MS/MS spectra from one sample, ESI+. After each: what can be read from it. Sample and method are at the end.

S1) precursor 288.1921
[70.065, 20] C4H8N+;
[72.080, 8] C4H10N+;
[84.081, 13] C5H10N+;
[86.096, 100] C5H12N+;
[118.086, 14] C5H12NO2+ (C8H14N2O2 lost);
[120.081, 10];
[129.102, 17] C6H13N2O+ (C7H13NO3 lost);
[130.065, 19] C9H8N+ (C4H18N2O4 lost);
[139.088, 7];
[159.092, 10] C10H11N2+ (C3H15NO4 lost);
[171.113, 31] C8H15N2O2+ (C5H11NO2 lost);
[175.108, 25] C7H15N2O3+ (C6H11NO lost);
[257.145, 40];
[288.192, 19] precursor
C13H26N3O4+; most likely C13H25N3O4 as [M+H]+. No structure assigned. tR 1.1 min.
Chance of each structure for C13H25N3O4 [M+H]+: Ile-Gly-Val, CCC(C)C(N)C(=O)NCC(=O)NC(C(=O)O)C(C)C: 14% | Leu-Gly-Val, CC(C)CC(N)C(=O)NCC(=O)NC(C(=O)O)C(C)C: 13% | not listed: 73%

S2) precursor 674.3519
[70.065, 16] C4H8N+;
[143.118, 4] C7H15N2O+;
[147.076, 19] C5H11N2O3+;
[227.103, 5];
[233.129, 18] C13H17N2O2+;
[244.129, 100] C10H18N3O4+;
[245.132, 11];
[261.124, 7] C14H17N2O3+;
[332.146, 5];
[504.245, 17] C24H34N5O7+ (C8H14N2O2 lost);
[505.249, 4];
[674.351, 40] precursor
C32H48N7O9+; most likely C32H47N7O9 as [M+H]+. No structure assigned. tR 1.1 min.
Chance of each structure for C32H47N7O9 [M+H]+: CC(N)C(=O)NC(C(=O)N1CCCC1C(=O)NC(Cc1ccc(O)cc1)C(=O)N1CCCC1C(=O)NC(CCC(N)=O)C(=O)O)C(C)C: 51% | not listed: 49%

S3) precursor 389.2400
[70.065, 62] C4H8N+;
[72.081, 75] C4H10N+;
[84.080, 29] C5H10N+;
[86.096, 98] C5H12N+;
[110.071, 16] C5H8N3+;
[120.080, 19];
[129.102, 100] C6H13N2O+;
[157.097, 20] C7H13N2O2+;
[171.113, 40] C8H15N2O2+;
[219.134, 47] C9H19N2O4+ (C8H14N2O2 lost);
[229.155, 19] C11H21N2O3+ (C6H12N2O3 lost);
[270.181, 91] C13H24N3O3+ (C4H9NO3 lost);
[276.157, 19];
[389.240, 68] precursor
C17H33N4O6+; most likely C17H32N4O6 as [M+H]+. No structure assigned. tR 1.2 min.
Chance of each structure for C17H32N4O6 [M+H]+: CCC(C)C(N)C(=O)NCC(=O)NC(C(=O)NC(C(=O)O)C(C)O)C(C)C (in silico): 12% | not listed: 88%

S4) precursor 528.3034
[70.065, 66] C4H8N+;
[86.096, 26] C5H12N+;
[110.071, 8] C5H8N3+;
[129.102, 16] C6H13N2O+;
[171.113, 14] C8H15N2O2+;
[183.149, 83];
[184.153, 8];
[211.144, 24] C11H19N2O2+;
[217.118, 64] C9H17N2O4+;
[288.192, 13] C13H26N3O4+;
[312.192, 24] C15H26N3O4+;
[318.166, 14] C13H24N3O6+;
[526.343, 10];
[528.302, 100] precursor
C24H42N5O8+; most likely C24H41N5O8 as [M+H]+. No structure assigned. tR 1.2 min.
Chance of each structure for C24H41N5O8 [M+H]+: CCC(C)C(NC(=O)C1CCCN1)C(=O)NC(C(=O)N1CCCC1C(=O)NC(C(=O)O)C(C)O)C(C)O (in silico): 7% | CC(C)CC(NC(=O)C1CCCN1)C(=O)NC(C(=O)N1CCCC1C(=O)NC(C(=O)O)C(C)O)C(C)O (in silico): 3% | not listed: 90%

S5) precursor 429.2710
[70.065, 36] C4H8N+;
[86.096, 29] C5H12N+;
[110.071, 6] C5H8N3+;
[129.102, 6] C6H13N2O+;
[183.149, 7];
[199.180, 6] C11H23N2O+;
[203.102, 100] C8H15N2O4+;
[204.106, 9];
[217.119, 5];
[227.175, 6] C12H23N2O2+;
[244.130, 5] C10H18N3O4+ (C10H19NO2 lost);
[429.270, 16] precursor
C20H37N4O6+; most likely C20H36N4O6 as [M+H]+. No structure assigned. tR 1.3 min.
Chance of each structure for C20H36N4O6 [M+H]+: CC(C)CC(N)C(=O)NC(CC(C)C)C(=O)N1CCCC1C(=O)NC(CO)C(=O)O (in silico): 5% | CCC(C)C(NC(=O)C(N)CC(C)C)C(=O)N1CCCC1C(=O)NC(CO)C(=O)O (in silico): 5% | CCC(C)C(N)C(=O)NC(C(=O)N1CCCC1C(=O)NC(CO)C(=O)O)C(C)CC (in silico): 3% | not listed: 87%

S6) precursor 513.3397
[70.065, 15] C4H8N+;
[84.081, 37] C5H10N+;
[86.096, 5] C5H12N+;
[101.107, 4] C5H13N2+;
[110.071, 4] C5H8N3+;
[127.086, 24] C6H11N2O+;
[129.102, 29] C6H13N2O+;
[155.081, 24] C7H11N2O2+;
[197.165, 8] C11H21N2O+;
[215.139, 33] C10H19N2O3+;
[216.141, 4];
[272.160, 10] C12H22N3O4+;
[382.686, 4];
[513.339, 100] precursor
C24H45N6O6+; most likely C24H44N6O6 as [M+H]+. No structure assigned. tR 1.4 min.

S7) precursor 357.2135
[70.065, 77] C4H8N+;
[84.044, 50] C4H6NO+;
[84.081, 47] C5H10N+;
[86.096, 87] C5H12N+;
[102.055, 24] C4H8NO2+;
[115.086, 36] C5H11N2O+;
[129.102, 100] C6H13N2O+;
[130.049, 24] C5H8NO3+;
[136.075, 18] C8H10NO+;
[148.060, 75] C5H10NO4+;
[183.149, 21];
[226.118, 39] C10H16N3O3+ (C6H13NO2 lost);
[228.171, 21] C11H22N3O2+ (C5H7NO3 lost);
[261.144, 20] C11H21N2O5+ (C5H8N2 lost)
Composition C16H29N4O5+; not identified further. tR 1.6 min.

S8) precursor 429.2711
[70.065, 100] C4H8N+;
[84.044, 15] C4H6NO+;
[84.081, 23] C5H10N+;
[86.096, 54] C5H12N+;
[101.071, 12] C4H9N2O+;
[110.071, 44] C5H8N3+;
[129.102, 25] C6H13N2O+;
[183.149, 56];
[211.144, 23] C11H19N2O2+;
[217.118, 18] C9H17N2O4+;
[269.108, 12];
[316.187, 20] C14H26N3O5+ (C6H11NO lost);
[328.690, 9];
[429.271, 84] precursor
C20H37N4O6+; most likely C20H36N4O6 as [M+H]+. No structure assigned. tR 1.6 min.

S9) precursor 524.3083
[70.065, 39] C4H8N+;
[84.081, 6] C5H10N+;
[126.055, 8] C6H8NO2+;
[129.102, 7] C6H13N2O+;
[183.149, 23];
[211.144, 10] C11H19N2O2+;
[217.118, 85] C9H17N2O4+;
[218.121, 9];
[261.123, 21] C14H17N2O3+;
[262.126, 23];
[263.137, 7];
[314.171, 100] C14H24N3O5+;
[315.174, 15];
[524.307, 62] precursor
C25H42N5O7+; most likely C25H41N5O7 as [M+H]+. No structure assigned. Likely class: Polypeptides. tR 1.7 min.
Chance of each structure for C25H41N5O7 [M+H]+: CCC(C)C(NC(=O)C1CCCN1)C(=O)N1CCCC1C(=O)N1CCCC1C(=O)NC(C(=O)O)C(C)O (in silico): 13% | not listed: 87%

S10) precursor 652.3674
[70.065, 18] C4H8N+;
[86.096, 8] C5H12N+;
[181.097, 7] C9H13N2O2+;
[208.108, 29] C10H14N3O2+;
[209.092, 10] C10H13N2O3+;
[217.118, 57] C9H17N2O4+;
[226.118, 7] C10H16N3O3+;
[276.170, 11] C15H22N3O2+;
[314.171, 72] C14H24N3O5+;
[315.175, 11];
[321.192, 10] C16H25N4O3+;
[322.177, 19];
[339.202, 12];
[652.365, 100] precursor
C30H50N7O9+; most likely C30H49N7O9 as [M+H]+. No structure assigned. tR 2.1 min.
Chance of each structure for C30H49N7O9 [M+H]+: CC(C)CC(NC(=O)C1CCCN1C(=O)C(N)CCC(N)=O)C(=O)N1CCCC1C(=O)N1CCCC1C(=O)NC(C(=O)O)C(C)O (in silico): 16% | not listed: 84%

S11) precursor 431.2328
[70.065, 56] C4H8N+;
[86.096, 48] C5H12N+;
[104.053, 41] C4H10NS+;
[110.071, 6] C5H8N3+;
[183.149, 46];
[185.164, 6] C10H21N2O+;
[201.106, 12] C9H17N2OS+;
[203.139, 12] C9H19N2O3+;
[211.144, 10] C11H19N2O2+;
[219.134, 7] C9H19N2O4+;
[229.101, 17];
[300.191, 23] C14H26N3O4+ (C5H9NOS lost);
[342.185, 18] C16H28N3O3S+ (C3H7NO2 lost);
[431.232, 100] precursor
C19H35N4O5S+; most likely C19H34N4O5S as [M+H]+. No structure assigned. tR 2.1 min.
Chance of each structure for C19H34N4O5S [M+H]+: CSCCC(N)C(=O)N1CCCC1C(=O)NC(CC(C)C)C(=O)NC(C)C(=O)O (in silico): 6% | CCC(C)C(NC(=O)C1CCCN1C(=O)C(N)CCSC)C(=O)NC(C)C(=O)O (in silico): 4% | not listed: 90%

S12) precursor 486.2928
[70.065, 100] C4H8N+;
[86.096, 24] C5H12N+;
[120.081, 23];
[127.086, 24] C6H11N2O+;
[155.082, 40] C7H11N2O2+;
[169.133, 50] C9H17N2O+;
[197.129, 15];
[244.130, 30];
[245.128, 16] C14H17N2O2+;
[316.186, 29] C14H26N3O5+ (C8H14N2O2 lost);
[367.234, 28] C18H31N4O4+ (C4H9NO3 lost);
[368.713, 17];
[369.206, 35];
[486.292, 81] precursor
C22H40N5O7+; most likely C22H39N5O7 as [M+H]+. No structure assigned. tR 2.1 min.

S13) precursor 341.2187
[70.065, 80] C4H8N+;
[84.081, 24] C5H10N+;
[86.096, 100] C5H12N+;
[110.071, 18] C5H8N3+;
[129.102, 21] C6H13N2O+;
[130.086, 12] C6H12NO2+;
[147.112, 14] C6H15N2O2+ (C10H14N2O2 lost);
[167.082, 11];
[183.149, 19];
[195.078, 8];
[212.102, 18] C9H14N3O3+ (C7H15NO lost);
[229.154, 23] C11H21N2O3+ (C5H8N2O lost);
[285.177, 11];
[341.218, 24] precursor
C16H29N4O4+; most likely C16H28N4O4 as [M+H]+. No structure assigned. tR 2.2 min.

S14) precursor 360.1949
[70.065, 75] C4H8N+;
[71.068, 4];
[104.053, 29] C4H10NS+;
[116.071, 11] C5H10NO2+;
[120.081, 10];
[181.098, 4] C9H13N2O2+ (C7H17NO2S lost);
[201.105, 10] C9H17N2OS+ (C7H13NO3 lost);
[217.134, 15] C13H17N2O+ (C3H13NO3S lost);
[229.100, 16] C10H17N2O2S+ (C6H13NO2 lost);
[229.155, 100] C11H21N2O3+ (C5H9NOS lost);
[230.158, 12];
[245.128, 22] C14H17N2O2+ (C2H13NO2S lost);
[263.139, 4] C14H19N2O3+ (C2H11NOS lost);
[360.195, 96] precursor
Composition C16H30N3O4S+; not identified further. tR 2.5 min.

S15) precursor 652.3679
[70.065, 18] C4H8N+;
[86.096, 11] C5H12N+;
[181.097, 8] C9H13N2O2+;
[208.108, 25] C10H14N3O2+;
[209.092, 11] C10H13N2O3+;
[217.118, 59] C9H17N2O4+;
[218.121, 7];
[276.170, 7] C15H22N3O2+;
[314.171, 64] C14H24N3O5+;
[315.174, 9];
[321.194, 8];
[322.175, 16] C16H24N3O4+;
[339.203, 10] C16H27N4O4+;
[652.366, 100] precursor
C30H50N7O9+; most likely C30H49N7O9 as [M+H]+. No structure assigned. tR 3.0 min.
Chance of each structure for C30H49N7O9 [M+H]+: CC(C)CC(NC(=O)C1CCCN1C(=O)C(N)CCC(N)=O)C(=O)N1CCCC1C(=O)N1CCCC1C(=O)NC(C(=O)O)C(C)O (in silico): 16% | not listed: 84%

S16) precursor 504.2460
[70.065, 34] C4H8N+;
[86.096, 7] C5H12N+;
[110.071, 6] C5H8N3+;
[120.081, 6];
[129.102, 6] C6H13N2O+;
[130.050, 10] C5H8NO3+;
[136.075, 10] C8H10NO+;
[147.076, 34] C5H11N2O3+;
[227.104, 7];
[233.129, 9] C13H17N2O2+;
[244.129, 100] C10H18N3O4+;
[245.132, 11];
[261.125, 4];
[504.245, 37] precursor
Composition C24H34N5O7+; not identified further. tR 3.2 min.

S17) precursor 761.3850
[70.065, 20] C4H8N+;
[198.124, 12] C9H16N3O2+;
[216.099, 8] C9H10N7+;
[226.119, 56] C10H16N3O3+;
[233.129, 25] C13H17N2O2+;
[234.109, 15] C9H12N7O+;
[244.129, 10] C10H18N3O4+;
[261.124, 14];
[268.166, 9] C13H22N3O3+;
[314.134, 11] C13H20N3O6+;
[331.162, 100];
[332.166, 17];
[591.279, 11];
[761.383, 97]
C35H53N8O11+; most likely C35H52N8O11 as [M+H]+. No structure assigned. tR 3.3 min.

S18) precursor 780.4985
[84.081, 22] C5H10N+;
[181.134, 6] C10H17N2O+;
[183.149, 6];
[197.128, 7] C10H17N2O2+;
[197.165, 8] C11H21N2O+;
[211.144, 7] C11H19N2O2+;
[244.129, 100];
[245.133, 11];
[310.213, 6] C16H28N3O3+;
[323.245, 6] C17H31N4O2+;
[341.255, 11];
[440.250, 6] C20H34N5O6+;
[537.377, 7];
[780.499, 80] precursor
C37H66N9O9+; most likely C37H65N9O9 as [M+H]+. No structure assigned. Likely class: Polypeptides. tR 3.4 min.
Chance of each structure for C37H65N9O9 [M+H]+: CC(C)CC(NC(=O)C(NC(=O)C(N)CCCCN)C(C)C)C(=O)N1CCCC1C(=O)NC(C(=O)N1CCCC1C(=O)NC(CCC(N)=O)C(=O)O)C(C)C: 48% | not listed: 52%

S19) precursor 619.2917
[70.065, 14] C4H8N+;
[104.053, 5] C4H10NS+;
[120.081, 5];
[126.055, 4] C6H8NO2+;
[147.076, 14] C5H11N2O3+;
[206.100, 4] C12H16NS+;
[244.129, 68] C10H18N3O4+;
[245.132, 10];
[251.121, 14] C13H19N2OS+;
[341.182, 100] C15H25N4O5+;
[342.185, 17];
[619.293, 24] precursor
C29H43N6O7S+; most likely C29H42N6O7S as [M+H]+. No structure assigned. tR 3.4 min.
Chance of each structure for C29H42N6O7S [M+H]+: CSCCC(N)C(=O)NC(Cc1ccccc1)C(=O)N1CCCC1C(=O)N1CCCC1C(=O)NC(CCC(N)=O)C(=O)O (in silico): 22% | not listed: 78%

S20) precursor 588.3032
[70.065, 54] C4H8N+;
[86.096, 7] C5H12N+;
[120.080, 9];
[129.102, 7] C6H13N2O+;
[166.086, 12] C9H12NO2+;
[169.134, 61] C9H17N2O+;
[181.097, 12] C9H13N2O2+;
[183.149, 17];
[197.129, 25] C10H17N2O2+;
[209.093, 8];
[263.139, 35] C14H19N2O3+;
[326.171, 17] C15H24N3O5+;
[330.203, 18] C15H28N3O5+;
[588.302, 100] precursor
C29H42N5O8+; most likely C29H41N5O8 as [M+H]+. No structure assigned. tR 3.7 min.
Chance of each structure for C29H41N5O8 [M+H]+: CC(C)C(NC(=O)C1CCCN1)C(=O)NC(CCC(=O)O)C(=O)N1CCCC1C(=O)NC(Cc1ccccc1)C(=O)O: 50% | not listed: 50%

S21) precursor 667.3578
[70.065, 13] C4H8N+;
[110.071, 20] C5H8N3+;
[120.080, 9];
[127.087, 20] C6H11N2O+;
[155.081, 39] C7H11N2O2+;
[156.077, 96] C6H10N3O2+;
[157.079, 6];
[183.149, 21];
[211.144, 8] C11H19N2O2+;
[212.104, 7];
[269.161, 13] C12H21N4O3+;
[284.140, 20] C16H18N3O2+;
[366.214, 17] C17H28N5O4+;
[667.357, 100] precursor
C33H47N8O7+; most likely C33H46N8O7 as [M+H]+. No structure assigned. Likely class: Polypeptides. tR 3.7 min.

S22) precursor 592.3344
[70.065, 39] C4H8N+;
[86.096, 17] C5H12N+;
[136.076, 33] C8H10NO+;
[183.149, 77];
[184.152, 8];
[211.144, 23] C11H19N2O2+;
[219.135, 7] C9H19N2O4+;
[233.128, 5] C13H17N2O2+;
[249.160, 9] C14H21N2O2+;
[316.187, 100] C14H26N3O5+;
[317.190, 17];
[330.203, 4] C15H28N3O5+;
[380.183, 12] C20H28O7+•;
[592.335, 28] precursor
C29H46N5O8+; most likely C29H45N5O8 as [M+H]+. No structure assigned. tR 3.8 min.
Chance of each structure for C29H45N5O8 [M+H]+: Gluten exorphin C, CCC(C)C(NC(=O)C1CCCN1C(=O)C(N)Cc1ccc(O)cc1)C(=O)NC(CO)C(=O)NC(CC(C)C)C(=O)O: 14% | CCC(C)C(NC(=O)C1CCCN1C(=O)C(NC(=O)C(N)Cc1ccc(O)cc1)C(C)C)C(=O)NC(C(=O)O)C(C)O (in silico): 3% | not listed: 83%

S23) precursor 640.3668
[70.065, 22] C4H8N+;
[86.096, 11] C5H12N+;
[183.149, 43];
[184.108, 6] C8H14N3O2+;
[195.076, 6] C9H11N2O3+;
[211.144, 34] C11H19N2O2+;
[212.103, 41] C9H14N3O3+;
[244.129, 6] C10H18N3O4+;
[308.161, 8];
[309.157, 7] C16H23NO5+•;
[316.187, 24];
[325.188, 13];
[413.241, 13];
[640.367, 100] precursor
C29H50N7O9+; most likely C29H49N7O9 as [M+H]+. No structure assigned. tR 4.1 min.

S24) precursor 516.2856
[70.065, 33] C4H8N+;
[86.096, 18] C5H12N+;
[104.053, 10] C4H10NS+;
[129.102, 6] C6H13N2O+;
[153.102, 54] C8H13N2O+;
[172.116, 7] C9H18NS+;
[201.106, 61] C9H17N2OS+;
[202.109, 7];
[217.137, 16] C10H21N2OS+;
[229.101, 27];
[229.155, 18] C11H21N2O3+;
[288.192, 12] C13H26N3O4+;
[342.185, 13] C16H28N3O3S+ (C7H14N2O3 lost);
[516.285, 100] precursor
C23H42N5O6S+; most likely C23H41N5O6S as [M+H]+. No structure assigned. tR 4.3 min.
Chance of each structure for C23H41N5O6S [M+H]+: CSCCC(NC(=O)C1CCCN1)C(=O)NC(CC(C)C)C(=O)NCC(=O)NC(C(=O)O)C(C)C (in silico): 13% | CCC(C)C(NC(=O)C(CCSC)NC(=O)C1CCCN1)C(=O)NCC(=O)NC(C(=O)O)C(C)C (in silico): 3% | not listed: 84%

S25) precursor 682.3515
[70.065, 9] C4H8N+;
[86.097, 5] C5H12N+;
[110.072, 13];
[183.150, 8];
[207.125, 5];
[229.155, 7] C11H21N2O3+;
[230.115, 29] C10H12N7+;
[235.119, 9];
[243.135, 22];
[266.126, 5] C8H17FN5O4+;
[356.220, 10];
[363.178, 7] C16H23N6O4+;
[499.258, 5];
[682.352, 100] precursor
Ion C38H45FN7O4+; neutral C38H44FN7O4, RDBE 20; structure open. tR 4.5 min.

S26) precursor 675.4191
[70.065, 15] C4H8N+;
[110.071, 11] C5H8N3+;
[116.070, 9] C5H10NO2+;
[166.061, 30] C7H8N3O2+;
[183.149, 32];
[209.140, 14] C10H17N4O+;
[211.144, 33] C11H19N2O2+;
[217.133, 7] C13H17N2O+;
[220.108, 22] C11H14N3O2+;
[237.134, 100] C11H17N4O2+;
[238.137, 11];
[350.218, 45];
[351.221, 8];
[675.417, 88] precursor
C33H55N8O7+; most likely C33H54N8O7 as [M+H]+. No structure assigned. tR 4.5 min.

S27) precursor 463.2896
[70.065, 22] C4H8N+;
[72.081, 28] C4H10N+;
[86.096, 100] C5H12N+;
[102.055, 17] C4H8NO2+;
[115.086, 18] C5H11N2O+;
[118.086, 75] C5H12NO2+;
[129.102, 48] C6H13N2O+;
[198.123, 19] C9H16N3O2+;
[226.118, 85] C10H16N3O3+;
[228.170, 26] C11H22N3O2+;
[231.170, 40] C11H23N2O3+;
[339.202, 25] C16H27N4O4+ (C6H13NaO lost);
[348.207, 19];
[404.750, 20]
C22H40N4NaO5+; most likely C22H40N4O5 as [M+Na]+. No structure assigned. This ion alone may not settle the call. tR 4.6 min.

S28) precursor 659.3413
[70.065, 35] C4H8N+;
[120.081, 23];
[141.103, 33] C7H13N2O+;
[169.098, 44] C8H13N2O2+;
[199.108, 29] C9H15N2O3+;
[217.135, 12];
[227.103, 44];
[229.119, 19];
[229.156, 9];
[245.127, 12] C12H15N5O+•;
[247.130, 7] C11H15N6O+;
[344.183, 37];
[345.186, 6];
[659.342, 100] precursor
C32H47N6O9+; most likely C32H46N6O9 as [M+H]+. No structure assigned. Likely class: Carboxylic acids and derivatives. tR 4.7 min.
Chance of each structure for C32H46N6O9 [M+H]+: CC(N)C(=O)N1CCCC1C(=O)NC(Cc1ccccc1)C(=O)N1CCCC1C(=O)NC(CCC(=O)O)C(=O)NC(C(=O)O)C(C)C (in silico): 24% | not listed: 76%

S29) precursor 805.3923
[70.065, 9] C4H8N+;
[126.055, 6] C6H8NO2+;
[195.113, 7];
[226.119, 27] C10H16N3O3+;
[251.122, 19];
[279.117, 12];
[315.167, 6] C14H19N8O+;
[323.172, 17] C16H19N8+;
[410.205, 7];
[428.215, 13] C27H30N3S+;
[430.231, 32] C27H32N3S+;
[527.284, 89];
[528.288, 22];
[805.393, 100] precursor
C37H57N8O10S+; most likely C37H56N8O10S as [M+H]+. No structure assigned. tR 4.7 min.
Chance of each structure for C37H56N8O10S [M+H]+: CSCCC(N)C(=O)NC(Cc1ccccc1)C(=O)N1CCCC1C(=O)N1CCCC1C(=O)NC(CCC(N)=O)C(=O)NC(CO)C(=O)NC(C(=O)O)C(C)C (in silico): 19% | not listed: 81%

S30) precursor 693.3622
[70.065, 42] C4H8N+;
[86.097, 14] C5H12N+;
[120.081, 14];
[127.087, 31] C6H11N2O+;
[155.082, 52] C7H11N2O2+;
[183.150, 100];
[211.144, 33] C11H19N2O2+;
[217.134, 15] C13H17N2O+;
[245.129, 12];
[284.140, 22] C18H20O3+•;
[295.166, 12];
[392.219, 28];
[691.385, 14];
[693.363, 99] precursor
C36H49N6O8+; most likely C36H48N6O8 as [M+H]+. No structure assigned. tR 5.5 min.

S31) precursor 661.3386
[70.065, 37] C4H8N+;
[86.096, 11] C5H12N+;
[120.081, 12];
[127.086, 40] C6H11N2O+;
[155.082, 55] C7H11N2O2+;
[183.149, 93];
[184.152, 9];
[211.144, 34] C11H19N2O2+;
[217.134, 11] C13H17N2O+;
[263.143, 15];
[284.139, 18];
[360.195, 36];
[361.199, 7];
[661.338, 100] precursor
C32H49N6O7S+; most likely C32H48N6O7S as [M+H]+. No structure assigned. tR 5.6 min.
Chance of each structure for C32H48N6O7S [M+H]+: CSCCC(NC(=O)C(CC(C)C)NC(=O)C1CCCN1C(=O)C(Cc1ccccc1)NC(=O)C1CCCN1C(=O)CN)C(=O)O (in silico): 16% | CCC(C)C(NC(=O)C1CCCN1C(=O)C(Cc1ccccc1)NC(=O)C1CCCN1C(=O)CN)C(=O)NC(CCSC)C(=O)O (in silico): 5% | not listed: 79%

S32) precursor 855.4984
[70.065, 8] C4H8N+;
[169.133, 9] C9H17N2O+;
[197.129, 17] C10H17N2O2+;
[199.108, 11] C9H15N2O3+;
[263.140, 41] C14H19N2O3+;
[296.196, 14] C15H26N3O3+;
[298.177, 41];
[360.192, 90];
[361.195, 17];
[369.250, 12];
[397.245, 39];
[398.249, 8];
[496.314, 7] C24H42N5O6+;
[855.496, 100] precursor
C43H67N8O10+; most likely C43H66N8O10 as [M+H]+. No structure assigned. tR 5.8 min.
Chance of each structure for C43H66N8O10 [M+H]+: CC(C)C(NC(=O)C(NC(=O)C1CCCN1C(=O)C(N)C(C)O)C(C)C)C(=O)NC(C(=O)N1CCCC1C(=O)N1CCCC1C(=O)NC(Cc1ccccc1)C(=O)O)C(C)C: 46% | not listed: 54%

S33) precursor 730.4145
[70.065, 56] C4H8N+;
[120.081, 15];
[127.087, 23] C6H11N2O+;
[152.082, 16] C7H10N3O+;
[155.082, 44] C7H11N2O2+;
[183.149, 76];
[211.145, 53] C11H19N2O2+;
[217.133, 25] C13H17N2O+;
[229.154, 46] C11H21N2O3+;
[230.114, 42] C9H16N3O4+;
[245.128, 19] C14H17N2O2+;
[284.139, 15] C16H18N3O2+;
[293.160, 20] C14H21N4O3+;
[730.413, 100] precursor
C36H56N7O9+; most likely C36H55N7O9 as [M+H]+. No structure assigned. Likely class: Polypeptides. tR 5.8 min.

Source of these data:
Sample origin: Burkholderia
Instrument: impact
Preparation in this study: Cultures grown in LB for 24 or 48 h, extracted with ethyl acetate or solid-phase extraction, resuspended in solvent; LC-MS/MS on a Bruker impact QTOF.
Genotype: hmgA variant
Strain: Burkholderia cenocepacia K56-2
Extract: solid-phase extraction
Medium: LB
Dataset: Burkholderia trimethoprim LB
